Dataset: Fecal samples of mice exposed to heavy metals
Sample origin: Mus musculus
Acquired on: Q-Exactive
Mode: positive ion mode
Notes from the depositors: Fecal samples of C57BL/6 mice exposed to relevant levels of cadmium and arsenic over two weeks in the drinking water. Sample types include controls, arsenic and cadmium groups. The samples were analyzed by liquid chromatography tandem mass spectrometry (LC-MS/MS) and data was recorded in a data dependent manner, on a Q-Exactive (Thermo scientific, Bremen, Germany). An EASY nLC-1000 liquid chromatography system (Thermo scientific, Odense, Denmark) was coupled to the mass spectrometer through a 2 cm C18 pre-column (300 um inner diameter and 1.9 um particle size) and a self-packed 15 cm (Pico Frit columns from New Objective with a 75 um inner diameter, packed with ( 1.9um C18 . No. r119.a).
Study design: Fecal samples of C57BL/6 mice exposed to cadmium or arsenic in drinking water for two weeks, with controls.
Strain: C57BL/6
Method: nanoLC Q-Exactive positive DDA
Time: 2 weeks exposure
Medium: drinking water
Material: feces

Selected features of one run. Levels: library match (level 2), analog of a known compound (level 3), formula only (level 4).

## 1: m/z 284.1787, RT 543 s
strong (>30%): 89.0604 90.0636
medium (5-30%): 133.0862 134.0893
Unassigned.

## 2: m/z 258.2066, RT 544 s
strong (>30%): 258.2068 [C14H28NO3+ (precursor)] 84.0815 [C5H10N+]
medium (5-30%): 70.0660 [C4H8N+] 240.1962 [C14H26NO2+ loss of H2O] 110.0718 86.0971 [C5H12N+] 114.0667 72.0816 [C4H10N+] 120.0813 [C8H10N+] 130.0867 [C6H12NO2+]
Ion formula C14H28NO3+; adduct and structure open.

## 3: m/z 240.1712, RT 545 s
strong (>30%): 72.0816 [C4H10N+] 84.0815 [C5H10N+]
medium (5-30%): 179.1548 [C11H19N2+ loss of CH3NO2] 223.1445 [C12H19N2O2+ loss of NH3] 110.0719 [C5H8N3+] 70.0660 [C4H8N+] 82.0659 [C5H8N+] 240.1711 [C12H22N3O2+ (precursor)] 86.0972 [C5H12N+] 116.0712 [C5H10NO2+]
Ion formula C12H22N3O2+; adduct and structure open.

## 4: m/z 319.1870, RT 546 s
strong (>30%): 189.1238 [C8H17N2O3+] 301.1767 [C14H25N2O5+ loss of H2O] 154.0866 [C8H12NO2+]
medium (5-30%): 84.0815 [C5H10N+] 100.0763 [C5H10NO+] 70.0660 [C4H8N+] 171.1132 [C8H15N2O2+] 116.0711 [C5H10NO2+] 110.0718 130.0867 [C6H12NO2+]
Likely formula C14H26N2O6 ([M+H]+, ion C14H27N2O6+).
Ranked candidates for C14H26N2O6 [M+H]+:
- CC(C)(CO)C(O)C(=O)NCCC(=O)NCCCCC(=O)O (in silico), p=0.11
- none of these, p=0.89

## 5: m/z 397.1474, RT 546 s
strong (>30%): 136.0621 [C5H6N5+] 162.0414
medium (5-30%): 281.1001 [C10H13N6O4+] 70.0660 [C4H8N+] 84.0815 [C5H10N+] 120.0660 [C4H10NO3+] 110.0718 [C5H8N3+] 86.0972 [C5H12N+] 72.0816 [C4H10N+] 116.0711 [C5H10NO2+]
Likely formula C15H20N6O7 ([M+H]+, ion C15H21N6O7+). Likely class: Purine nucleosides.
Ranked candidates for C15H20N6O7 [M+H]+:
- CC(O)C(NC(=O)Nc1ncnc2c1ncn2C1CC(O)C(CO)O1)C(=O)O (in silico), p=0.22
- none of these, p=0.78

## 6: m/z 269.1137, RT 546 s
strong (>30%): 205.0977 [C11H13N2O2+ loss of CH2O2 + H2O] 178.0866 [C10H12NO2+ loss of C2H5NO3] 84.0815 [C5H10N+] 134.0968 [C9H12N+] 161.1076 [C10H13N2+]
medium (5-30%): 110.0718 70.0660 [C4H8N+] 197.1292 [C10H17N2O2+ loss of C2O3] 130.0867 [C6H12NO2+] 86.0971 [C5H12N+]
Likely formula C12H16N2O5 ([M+H]+, ion C12H17N2O5+).
Ranked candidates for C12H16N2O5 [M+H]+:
- NC(CCCCn1c(C=O)ccc1C(=O)O)C(=O)O (in silico), p=0.18
- none of these, p=0.82

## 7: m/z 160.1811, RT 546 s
strong (>30%): 72.0816 [C4H10N+ loss of C4H12N2] 113.9641
medium (5-30%): 89.1080 [C4H13N2+ loss of C4H9N] 160.1812 [C8H22N3+ (precursor)] 131.9746 143.1547 [C8H19N2+ loss of NH3] 72.9380 97.9694 141.9590 139.0518
Ion formula C8H22N3+; adduct and structure open. Likely class: Organonitrogen compounds.

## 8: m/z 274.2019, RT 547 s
strong (>30%): 274.2026 [C14H28NO4+ (precursor)] 84.0815 [C5H10N+] 256.1919 [C14H26NO3+ loss of H2O] 70.0660 [C4H8N+]
medium (5-30%): 110.0718 130.0866 [C6H12NO2+] 72.0816 [C4H10N+] 86.0971 [C5H12N+] 116.0710 [C5H10NO2+] 129.1027
Likely formula C14H27NO4 ([M+H]+, ion C14H28NO4+).
Ranked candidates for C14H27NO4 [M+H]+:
- 2-(nonylamino)pentanedioic acid, CCCCCCCCCNC(CCC(=O)O)C(=O)O, p=0.11
- none of these, p=0.89

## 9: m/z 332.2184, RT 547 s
strong (>30%): 173.1288 [C8H17N2O2+] 86.0971 [C5H12N+] 70.0660 [C4H8N+] 84.0815 [C5H10N+]
medium (5-30%): 110.0718 [C5H8N3+] 286.1079 116.0711 [C5H10NO2+] 201.1238 [C9H17N2O3+] 269.0813 72.0816 [C4H10N+]
Likely formula C15H29N3O5 ([M+H]+, ion C15H30N3O5+). Likely class: Carboxylic acids and derivatives.
Ranked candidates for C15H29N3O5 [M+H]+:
- Ser-Ile-Ile, CCC(C)C(NC(=O)C(NC(=O)C(N)CO)C(C)CC)C(=O)O, p=0.06
- Ser-Leu-Leu, CC(C)CC(NC(=O)C(CC(C)C)NC(=O)C(N)CO)C(=O)O, p=0.05
- Ser-Leu-Ile, CCC(C)C(NC(=O)C(CC(C)C)NC(=O)C(N)CO)C(=O)O, p=0.04
- none of these, p=0.85

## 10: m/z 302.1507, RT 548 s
strong (>30%): 143.1182 [C7H15N2O+] 86.0971 [C5H12N+] 70.0660 [C4H8N+] 159.0920 [C10H11N2+] 84.0815 [C5H10N+]
medium (5-30%): 110.0718 [C5H8N3+] 116.0711 [C5H10NO2+] 302.1519 [C16H20N3O3+ (precursor)] 285.1247 [C16H17N2O3+ loss of NH3] 132.1023 [C6H14NO2+]
Ion formula C16H20N3O3+; adduct and structure open. Likely class: Carboxylic acids and derivatives.

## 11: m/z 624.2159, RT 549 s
strong (>30%): 136.0760 [C8H10NO+] 116.0711 [C5H10NO2+] 346.0887 [C12H16N3O9+] 231.0616 [C8H11N2O6+] 185.0562 [C7H9N2O4+] 70.0660 [C4H8N+] 70.0296 [C3H4NO+]
medium (5-30%): 279.1345 [C14H19N2O4+] 328.0786 251.1030 [C12H15N2O4+]
Likely formula C26H33N5O13 ([M+H]+, ion C26H34N5O13+).

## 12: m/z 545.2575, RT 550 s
strong (>30%): 86.0971 [C5H12N+] 299.0992 127.0505 [C5H7N2O2+] 70.0659 [C4H8N+] 116.0710 [C5H10NO2+] 213.1238 [C10H17N2O3+] 402.1991 [C16H28N5O7+] 310.1770 [C15H24N3O4+] 317.1099 [C11H17N4O7+] 145.0610 [C5H9N2O3+]
Likely formula C22H36N6O10 ([M+H]+, ion C22H37N6O10+).

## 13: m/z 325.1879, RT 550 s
strong (>30%): 84.0814 [C5H10N+] 195.0656 [C10H11O4+] 165.0550 [C9H9O3+] 70.0659 [C4H8N+]
medium (5-30%): 86.0971 [C5H12N+] 110.0718 [C5H8N3+] 132.1022 [C6H14NO2+] 289.1664 [C15H21N4O2+ loss of 2 H2O] 325.1857 [C15H25N4O4+ (precursor)] 116.0710 [C5H10NO2+]
Likely formula C15H24N4O4 ([M+H]+, ion C15H25N4O4+). Likely class: Carboxylic acids and derivatives.
Ranked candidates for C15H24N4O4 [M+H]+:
- CC(C)Cc1cc(C(=O)NC(CCCCN)C(=O)O)nc(=O)[nH]1 (in silico), p=0.11
- none of these, p=0.89

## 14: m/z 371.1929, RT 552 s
strong (>30%): 116.0711 [C5H10NO2+] 87.0560 [C3H7N2O+] 114.0919 [C6H12NO+] 196.0611 [C9H10NO4+] 142.0867 [C7H12NO2+] 70.0660 [C4H8N+] 195.0772 [C9H11N2O3+] 213.0876 [C9H13N2O4+] 185.0927 [C8H13N2O3+] 72.0816 [C4H10N+]
Likely formula C16H26N4O6 ([M+H]+, ion C16H27N4O6+).
Ranked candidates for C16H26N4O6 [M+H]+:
- CC(=O)NC(C(=O)NC(CC(N)=O)C(=O)N1CCCC1C(=O)O)C(C)C (in silico), p=0.10
- none of these, p=0.90

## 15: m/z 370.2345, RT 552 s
strong (>30%): 370.2344 [C18H32N3O5+ (precursor)] 116.0711 [C5H10NO2+]
medium (5-30%): 70.0660 [C4H8N+] 110.0718 [C5H8N3+] 87.0560 [C3H7N2O+] 84.0815 [C5H10N+] 114.0919 [C6H12NO+] 196.0611 [C9H10NO4+] 142.0868 [C7H12NO2+] 156.0772 [C6H10N3O2+]
Tentative composition C18H32N3O5+.

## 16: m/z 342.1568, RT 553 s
strong (>30%): 110.0718 [C5H8N3+] 70.0660 [C4H8N+]
medium (5-30%): 116.0711 [C5H10NO2+] 86.0971 [C5H12N+] 84.0815 [C5H10N+] 314.1081 156.0771 [C6H10N3O2+] 183.1497 129.1027 [C6H13N2O+] 229.1550
Ion formula C17H20N5O3+; adduct and structure open. Likely class: Carboxylic acids and derivatives.

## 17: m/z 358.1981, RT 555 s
strong (>30%): 86.0971 [C5H12N+] 116.0710 [C5H10NO2+]
medium (5-30%): 70.0660 [C4H8N+] 243.1344 [C11H19N2O4+] 84.0815 [C5H10N+] 110.0718 [C5H8N3+] 72.0816 [C4H10N+] 229.1550 [C11H21N2O3+] 129.1026 [C6H13N2O+] 200.1400 [C9H18N3O2+]
Likely formula C16H27N3O6 ([M+H]+, ion C16H28N3O6+). Likely class: Carboxylic acids and derivatives.
Ranked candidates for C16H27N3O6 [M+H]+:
- CCC(C)C(NC(=O)C(CO)NC(C)=O)C(=O)N1CCCC1C(=O)O (in silico), p=0.12
- none of these, p=0.88

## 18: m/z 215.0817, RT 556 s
strong (>30%): 215.0818 [C12H11N2O2+ (precursor)] 169.0762 [C11H9N2+ loss of CH2O2]
medium (5-30%): 84.0815 72.0816 110.0718 70.0659
weak (<5%): 130.0866 197.0709 [C12H9N2O+ loss of H2O] 86.0971 180.0685
Ion formula C12H11N2O2+; adduct and structure open.

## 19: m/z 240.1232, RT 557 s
strong (>30%): 240.1234 [C12H18NO4+ (precursor)] 194.1182 [C11H16NO2+ loss of CH2O2] 72.0816 [C4H10N+]
medium (5-30%): 84.0815 [C5H10N+] 179.1548 196.1815 223.1444 110.0718 70.0660 [C4H8N+] 112.1126 [C7H14N+]
Ion formula C12H18NO4+; adduct and structure open.

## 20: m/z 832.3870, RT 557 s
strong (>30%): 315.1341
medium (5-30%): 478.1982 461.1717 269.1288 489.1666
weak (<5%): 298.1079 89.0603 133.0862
Unassigned.

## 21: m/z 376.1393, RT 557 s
strong (>30%): 295.0973 [C18H15O4+ loss of CH7NO3] 330.1345 [C18H20NO5+ loss of CH2O2] 313.1075 [C18H17O5+ loss of CH5NO2] 312.1236 [C18H18NO4+ loss of CH2O2 + H2O] 84.0815 [C5H10N+] 70.0660 [C4H8N+] 297.1130 [C18H17O4+ loss of CH5NO3] 86.0971 [C5H12N+]
medium (5-30%): 116.0711 [C5H10NO2+] 110.0718
Ion formula C19H22NO7+; adduct and structure open.

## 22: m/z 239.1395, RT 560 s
strong (>30%): 175.1234 [C11H15N2+ loss of CH2O2 + H2O] 211.1447 [C11H19N2O2+ loss of CO] 148.1124 [C10H14N+ loss of C2H5NO3] 84.0815 [C5H10N+] 134.0968 [C9H12N+]
medium (5-30%): 239.1395 [C12H19N2O3+ (precursor)] 197.1291 [C10H17N2O2+ loss of C2H2O] 130.0867 [C6H12NO2+] 193.1344 [C11H17N2O+ loss of CH2O2] 82.0659 [C5H8N+]
Tentative composition C12H19N2O3+. Likely class: Carboxylic acids and derivatives.
Ranked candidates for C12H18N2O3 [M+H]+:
- 2-amino-6-(2-formyl-5-methylpyrrol-1-yl)hexanoic acid, Cc1ccc(C=O)n1CCCCC(N)C(=O)O (in silico), p=0.19
- none of these, p=0.81

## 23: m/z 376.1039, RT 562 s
strong (>30%): 358.0929 [C18H16NO7+ loss of H2O] 340.0826 [C18H14NO6+ loss of 2 H2O] 376.1036 [C18H18NO8+ (precursor)] 296.0927 [C17H14NO4+ loss of CH4O4] 219.0657 [C12H11O4+] 314.1032 [C17H16NO5+ loss of CH2O3] 330.0981 [C17H16NO6+ loss of CH2O2] 312.0880 [C17H14NO5+ loss of CH2O2 + H2O] 84.0816 [C5H10N+]
medium (5-30%): 86.0972
Ion formula C18H18NO8+; adduct and structure open.

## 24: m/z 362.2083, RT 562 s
strong (>30%): 120.0812 [C8H10N+] 116.0711 [C5H10NO2+] 70.0660 [C4H8N+] 247.1447 [C14H19N2O2+] 84.0815 [C5H10N+] 86.0971 [C5H12N+] 215.1397 [C10H19N2O3+]
medium (5-30%): 110.0719 [C5H8N3+] 230.1181 [C14H16NO2+] 72.0816 [C4H10N+]
Likely formula C19H27N3O4 ([M+H]+, ion C19H28N3O4+). Likely class: Carboxylic acids and derivatives.
Ranked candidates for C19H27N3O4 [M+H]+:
- NCCCCC(=O)NC(Cc1ccccc1)C(=O)N1CCCC1C(=O)O (in silico), p=0.17
- Val-Phe-Pro, CC(C)C(N)C(=O)NC(Cc1ccccc1)C(=O)N1CCCC1C(=O)O, p=0.04
- none of these, p=0.79

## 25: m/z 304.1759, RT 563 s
strong (>30%): 118.0503 [C4H8NO3+]
medium (5-30%): 72.0452 [C3H6NO+] 84.0815 [C5H10N+] 70.0660 [C4H8N+] 110.0719 72.0816 [C4H10N+] 86.0971 [C5H12N+]
weak (<5%): 188.0712 [C11H10NO2+] 116.0712 [C5H10NO2+] 159.0920
Tentative composition C14H26NO6+.
Ranked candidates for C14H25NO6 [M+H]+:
- CC(C)(C)OC(=O)CN(CC(=O)O)CC(=O)OC(C)(C)C, p=0.23
- none of these, p=0.77

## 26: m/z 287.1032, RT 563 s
strong (>30%): 287.1034 [C15H15N2O4+ (precursor)] 140.0710 [C7H10NO2+]
medium (5-30%): 148.0760 [C9H10NO+] 139.0506 [C6H7N2O2+] 131.0495 [C9H7O+] 84.0815 [C5H10N+] 85.0404 [C3H5N2O+] 86.0971 110.0719 70.0660 [C4H8N+]
Best formula C15H14N2O4 as [M+H]+; not identified further.

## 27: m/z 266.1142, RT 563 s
strong (>30%): 220.1085 [C11H14N3O2+ loss of CH2O2]
medium (5-30%): 151.0506 [C7H7N2O2+] 266.1144 [C12H16N3O4+ (precursor)] 70.0660 [C4H8N+] 169.0612 [C7H9N2O3+ loss of C5H7NO] 248.1038 [C12H14N3O3+ loss of H2O] 84.0815 [C5H10N+] 72.0816 [C4H10N+]
weak (<5%): 141.0662 [C6H9N2O2+] 86.0972 [C5H12N+]
Likely formula C12H15N3O4 ([M+H]+, ion C12H16N3O4+). Likely class: Carboxylic acids and derivatives.

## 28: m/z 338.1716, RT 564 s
strong (>30%): 166.0865 [C9H12NO2+] 134.0967 [C9H12N+] 120.0812 [C8H10N+] 84.0815 [C5H10N+]
medium (5-30%): 60.0565 173.0925 [C7H13N2O3+] 127.0869 [C6H11N2O+] 116.0710 [C5H10NO2+] 70.0660 [C4H8N+] 86.0971 [C5H12N+]
Likely formula C16H23N3O5 ([M+H]+, ion C16H24N3O5+).

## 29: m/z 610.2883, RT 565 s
strong (>30%): 129.1026 [C6H13N2O+] 84.0815 [C5H10N+]
medium (5-30%): 339.1347 [C19H19N2O4+] 116.0711 [C5H10NO2+] 495.2256 [C26H31N4O6+] 311.1399 [C18H19N2O3+] 450.2037 [C25H28N3O5+] 70.0660 [C4H8N+] 467.2307 [C25H31N4O5+] 477.2150 [C26H29N4O5+]
Likely formula C31H39N5O8 ([M+H]+, ion C31H40N5O8+). Likely class: Carboxylic acids and derivatives.

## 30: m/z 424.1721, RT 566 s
strong (>30%): 120.0812 [C8H10N+] 166.0865 [C9H12NO2+]
medium (5-30%): 186.0918 [C12H12NO+] 130.0502 [C5H8NO3+] 232.0972 [C13H14NO3+] 84.0451 [C4H6NO+] 278.1029 [C14H16NO5+] 295.1294 [C14H19N2O5+] 102.0555 [C4H8NO2+]
weak (<5%): 86.0971 [C5H12N+]
Likely formula C19H25N3O8 ([M+H]+, ion C19H26N3O8+). Likely class: Carboxylic acids and derivatives.
Ranked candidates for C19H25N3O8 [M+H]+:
- NC(CCC(=O)NC(CCC(=O)NC(Cc1ccccc1)C(=O)O)C(=O)O)C(=O)O (in silico), p=0.17
- NC(CCC(=O)NC(CCC(=O)O)C(=O)NC(Cc1ccccc1)C(=O)O)C(=O)O (in silico), p=0.03
- none of these, p=0.80

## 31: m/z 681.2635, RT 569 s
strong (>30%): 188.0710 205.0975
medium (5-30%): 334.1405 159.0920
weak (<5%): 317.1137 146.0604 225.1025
Unknown.

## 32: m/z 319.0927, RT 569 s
strong (>30%): 172.0395 [C10H6NO2+]
medium (5-30%): 190.0502 [C10H8NO3+] 144.0446 [C9H6NO+] 84.0815 [C5H10N+] 319.0935 [C15H15N2O6+ (precursor)] 273.0875 [C14H13N2O4+ loss of CH2O2] 116.0498 [C8H6N+]
weak (<5%): 84.0451 110.0718 70.0659
Likely formula C15H14N2O6 ([M+H]+, ion C15H15N2O6+).
Ranked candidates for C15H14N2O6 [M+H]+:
- N#CC(=Cc1ccc(O)cc1)C(=O)NC(CCC(=O)O)C(=O)O (in silico), p=0.12
- O=C(O)CCC(NC(=O)c1cc(=O)[nH]c2ccccc12)C(=O)O (in silico), p=0.07
- none of these, p=0.81

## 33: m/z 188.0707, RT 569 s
strong (>30%): 146.0604 [C9H8NO+ loss of C2H2O] 188.0710 [C11H10NO2+ (precursor)]
medium (5-30%): 144.0812 [C10H10N+ loss of CO2] 109.0653 118.0656 [C8H8N+ loss of C3H2O2] 84.0815 123.0809 72.0816 81.0706 170.0601 [C11H8NO+ loss of H2O]
Ion formula C11H10NO2+; adduct and structure open.

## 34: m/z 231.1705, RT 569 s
strong (>30%): 72.0816 [C4H10N+]
medium (5-30%): 86.0972 [C5H12N+] 158.0969 132.1023 [C6H14NO2+ loss of C5H9NO] 84.0815 [C5H10N+] 185.0714
weak (<5%): 214.0861 55.0552 [C4H7+] 231.1711 [C11H23N2O3+ (precursor)] 114.0555
Likely formula C11H22N2O3 ([M+H]+, ion C11H23N2O3+). Likely class: Carboxylic acids and derivatives.
Ranked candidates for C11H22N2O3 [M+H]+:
- Valylleucine, CC(C)CC(NC(=O)C(N)C(C)C)C(=O)O, p=0.08
- ValylIsoleucine, CCC(C)C(NC(=O)C(N)C(C)C)C(=O)O, p=0.05
- none of these, p=0.87

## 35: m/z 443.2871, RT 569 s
strong (>30%): 187.1447 [C9H19N2O2+] 86.0972 [C5H12N+] 215.1396 [C10H19N2O3+] 116.0711 [C5H10NO2+] 70.0660 [C4H8N+]
medium (5-30%): 84.0815 [C5H10N+] 72.0816 [C4H10N+] 229.1552 [C11H21N2O3+] 110.0719 [C5H8N3+] 130.0867 [C6H12NO2+]
Likely formula C21H38N4O6 ([M+H]+, ion C21H39N4O6+).
Ranked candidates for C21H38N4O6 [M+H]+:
- CCC(C)C(NC(=O)C(N)C(C)O)C(=O)NC(C(=O)N1CCCC1C(=O)O)C(C)CC (in silico), p=0.07
- CCC(C)C(NC(=O)C(N)C(C)O)C(=O)NC(CC(C)C)C(=O)N1CCCC1C(=O)O (in silico), p=0.04
- none of these, p=0.89

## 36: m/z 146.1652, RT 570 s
strong (>30%): 72.0816 [C4H10N+ from *CCCCN]
medium (5-30%): 112.1126 84.0815 129.1391 [C7H17N2+ loss of NH3] 146.1655 [C7H20N3+ (precursor)] 75.0925 [C3H11N2+ loss of C4H9N] 130.0866 58.0661 [C3H8N+ loss of C4H12N2]
[M+H]+, C7H19N3, C(N)CCCNCCCN, spermidine [level 2] No standard was run, so an isomer is possible.

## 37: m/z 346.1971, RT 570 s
strong (>30%): 201.1240 [C9H17N2O3+] 187.1445 [C9H19N2O2+] 187.1084 [C8H15N2O3+] 86.0971 [C5H12N+] 84.0815 [C5H10N+] 72.0816 [C4H10N+] 70.0660 [C4H8N+]
medium (5-30%): 300.1253 116.0712 [C5H10NO2+] 184.0974 [C9H14NO3+]
Likely formula C15H27N3O6 ([M+H]+, ion C15H28N3O6+).

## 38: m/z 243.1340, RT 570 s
strong (>30%): 86.0971 [C5H12N+] 197.1292 [C10H17N2O2+ loss of CH2O2] 225.1245 [C11H17N2O3+ loss of H2O]
medium (5-30%): 84.0451 [C4H6NO+] 141.0662 [C6H9N2O2+] 84.0815 [C5H10N+] 129.0662 [C5H9N2O2+] 161.0966 197.0926 [C9H13N2O3+ loss of C2H6O] 110.0719
Likely formula C11H18N2O4 ([M+H]+, ion C11H19N2O4+).
Ranked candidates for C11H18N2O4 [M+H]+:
- 3-(5-butan-2-yl-3,6-dioxopiperazin-2-yl)propanoic acid, CCC(C)C1NC(=O)C(CCC(=O)O)NC1=O, p=0.07
- PyroglutamylIsoleucine, CCC(C)C(NC(=O)C1CCC(=O)N1)C(=O)O, p=0.06
- Pyroglutamylleucine, CC(C)CC(NC(=O)C1CCC(=O)N1)C(=O)O, p=0.05
- none of these, p=0.82
